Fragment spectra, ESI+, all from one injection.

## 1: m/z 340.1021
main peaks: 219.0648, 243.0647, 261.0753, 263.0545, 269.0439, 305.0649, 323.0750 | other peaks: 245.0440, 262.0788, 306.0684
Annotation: The ion is C15H18NO8+. (p = 1.00). Elutes at 3.7 min.
Peak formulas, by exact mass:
219.0648 C12H11O4+
243.0647 C14H11O4+ (CH7NO4 lost)
245.0440 C13H9O5+ (C2H9NO3 lost)
261.0753 C14H13O5+ (CH5NO3 lost)
263.0545 C13H11O6+ (C2H7NO2 lost)
269.0439 C15H9O5+ (H9NO3 lost)
305.0649 C15H13O7+ (H2O + NH3 lost)
323.0750 C15H15O8+ (NH3 lost)

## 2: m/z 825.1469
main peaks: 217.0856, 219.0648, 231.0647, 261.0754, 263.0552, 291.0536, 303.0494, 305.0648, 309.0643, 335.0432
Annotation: No confident match or formula. Elutes at 3.6 min.

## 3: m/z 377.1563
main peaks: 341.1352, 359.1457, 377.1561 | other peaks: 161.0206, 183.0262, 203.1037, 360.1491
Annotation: Likely formula C18H26O7 ([M+Na]+, ion C18H26NaO7+). (p = 0.95). Elutes at 3.7 min.
Peak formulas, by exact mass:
161.0206 C7H6NaO3+
183.0262 C6H8NaO5+
203.1037 C11H16NaO2+
359.1457 C18H24NaO6+ (H2O lost)
377.1561 precursor

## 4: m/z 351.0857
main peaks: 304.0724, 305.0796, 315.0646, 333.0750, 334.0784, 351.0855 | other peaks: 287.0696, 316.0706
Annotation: The ion is C20H15O6+. (p = 1.00). Elutes at 3.7 min.
Peak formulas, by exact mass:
287.0696 C19H11O3+ (CH2O2 + H2O lost)
304.0724 C19H12O4+•
305.0796 C19H13O4+ (CH2O2 lost)
315.0646 C20H11O4+ (2 H2O lost)
333.0750 C20H13O5+ (H2O lost)
351.0855 precursor

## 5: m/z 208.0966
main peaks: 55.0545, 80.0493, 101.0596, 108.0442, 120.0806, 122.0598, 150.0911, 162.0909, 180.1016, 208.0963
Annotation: The ion is C11H14NO3+. (p = 0.99). Elutes at 3.7 min.
Peak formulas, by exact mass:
55.0545 C4H7+
80.0493 C5H6N+
101.0596 C5H9O2+
108.0442 C6H6NO+
120.0806 C8H10N+ (C3H4O3 lost)
122.0598 C7H8NO+ (C4H6O2 lost)
150.0911 C9H12NO+ (C2H2O2 lost)
162.0909 C10H12NO+ (CH2O2 lost)
180.1016 C10H14NO2+ (CO lost)
208.0963 precursor

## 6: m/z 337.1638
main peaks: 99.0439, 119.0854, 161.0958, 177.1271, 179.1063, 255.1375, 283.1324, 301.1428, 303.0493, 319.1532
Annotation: The ion is C18H25O6+. (p = 0.97). Elutes at 3.6 min.
Peak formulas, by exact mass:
99.0439 C5H7O2+
119.0854 C9H11+
161.0958 C11H13O+
177.1271 C12H17O+
179.1063 C11H15O2+
255.1375 C17H19O2+ (CH6O4 lost)
283.1324 C18H19O3+ (3 H2O lost)
301.1428 C18H21O4+ (2 H2O lost)
319.1532 C18H23O5+ (H2O lost)

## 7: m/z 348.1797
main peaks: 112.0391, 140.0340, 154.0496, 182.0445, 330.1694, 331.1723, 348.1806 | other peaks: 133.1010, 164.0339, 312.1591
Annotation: Likely formula C19H25NO5 ([M+H]+, ion C19H26NO5+). (p = 0.98). Elutes at 3.7 min.
Peak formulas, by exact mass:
112.0391 C5H6NO2+
133.1010 C10H13+
140.0340 C6H6NO3+
154.0496 C7H8NO3+
164.0339 C8H6NO3+
182.0445 C8H8NO4+
312.1591 C19H22NO3+ (2 H2O lost)
330.1694 C19H24NO4+ (H2O lost)
348.1806 precursor

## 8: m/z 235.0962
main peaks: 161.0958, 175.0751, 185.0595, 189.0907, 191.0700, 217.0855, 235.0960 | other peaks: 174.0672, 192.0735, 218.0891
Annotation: Likely formula C13H14O4 ([M+H]+, ion C13H15O4+). (p = 0.83). Elutes at 3.7 min.
Peak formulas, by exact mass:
161.0958 C11H13O+ (C2H2O3 lost)
175.0751 C11H11O2+ (C2H4O2 lost)
185.0595 C12H9O2+ (CH6O2 lost)
189.0907 C12H13O2+ (CH2O2 lost)
191.0700 C11H11O3+ (C2H4O lost)
217.0855 C13H13O3+ (H2O lost)
235.0960 precursor

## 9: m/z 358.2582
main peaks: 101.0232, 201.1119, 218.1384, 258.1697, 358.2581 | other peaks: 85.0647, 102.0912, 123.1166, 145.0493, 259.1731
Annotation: Likely formula C19H35NO5 ([M+H]+, ion C19H36NO5+). (p = 0.99). Elutes at 3.7 min.
Chance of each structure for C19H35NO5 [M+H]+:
20% CCCCOC(=O)CCC(=O)OCCN1C(C)(C)CC(O)CC1(C)C (in silico)
3% CC(C)COC(=O)CCC(=O)OCCN1C(C)(C)CC(O)CC1(C)C (in silico)
77% other
Peak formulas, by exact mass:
85.0647 C5H9O+
101.0232 C4H5O3+
102.0912 C5H12NO+
123.1166 C9H15+
145.0493 C6H9O4+
201.1119 C10H17O4+
218.1384 C10H20NO4+
258.1697 C13H24NO4+
358.2581 precursor

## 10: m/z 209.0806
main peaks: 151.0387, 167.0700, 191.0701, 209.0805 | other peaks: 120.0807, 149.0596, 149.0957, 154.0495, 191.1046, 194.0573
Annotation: Formula only (level 4): ion C11H13O4+; adduct uncertain. Elutes at 3.6 min.
Peak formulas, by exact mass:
149.0596 C9H9O2+ (C2H4O2 lost)
151.0387 C8H7O3+ (C3H6O lost)
167.0700 C9H11O3+ (C2H2O lost)
191.0701 C11H11O3+ (H2O lost)
194.0573 C10H10O4+•
209.0805 precursor

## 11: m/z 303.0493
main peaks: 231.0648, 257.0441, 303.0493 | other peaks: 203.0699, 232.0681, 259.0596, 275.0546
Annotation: The ion is C15H11O7+. (p = 1.00). Elutes at 3.7 min.
Peak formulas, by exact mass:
203.0699 C12H11O3+ (C3O4 lost)
231.0648 C13H11O4+ (C2O3 lost)
257.0441 C14H9O5+ (CH2O2 lost)
259.0596 C14H11O5+ (CO2 lost)
275.0546 C14H11O6+ (CO lost)
303.0493 precursor

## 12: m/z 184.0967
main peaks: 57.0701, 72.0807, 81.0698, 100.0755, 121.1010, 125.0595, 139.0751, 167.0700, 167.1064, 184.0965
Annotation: Likely formula C9H13NO3 ([M+H]+, ion C9H14NO3+). (p = 0.86). Elutes at 3.6 min.
Chance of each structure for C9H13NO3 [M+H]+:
25% 3-Aipta, CC(=O)C1=C(O)C(C(C)C)NC1=O
9% 5-ethyl-3-(1-hydroxyethylidene)piperidine-2,4-dione, CCC1CNC(=O)C(=C(C)O)C1=O
66% other
Peak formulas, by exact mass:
57.0701 C4H9+
72.0807 C4H10N+
81.0698 C6H9+
100.0755 C5H10NO+ (C4H4O2 lost)
125.0595 C7H9O2+ (C2H5NO lost)
139.0751 C8H11O2+ (CH3NO lost)
167.0700 C9H11O3+ (NH3 lost)
184.0965 precursor

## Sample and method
Organism or sample type: Alternaria
MS platform: Q Exactive
Study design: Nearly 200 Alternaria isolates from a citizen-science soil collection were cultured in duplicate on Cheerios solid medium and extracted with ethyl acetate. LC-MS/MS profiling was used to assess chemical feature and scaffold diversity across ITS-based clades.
Material: fungal culture extract
Method: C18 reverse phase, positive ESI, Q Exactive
Time: 3 weeks
Extract: ethyl acetate
Title: Chemical and Genetic Fungal Diversity
Accession: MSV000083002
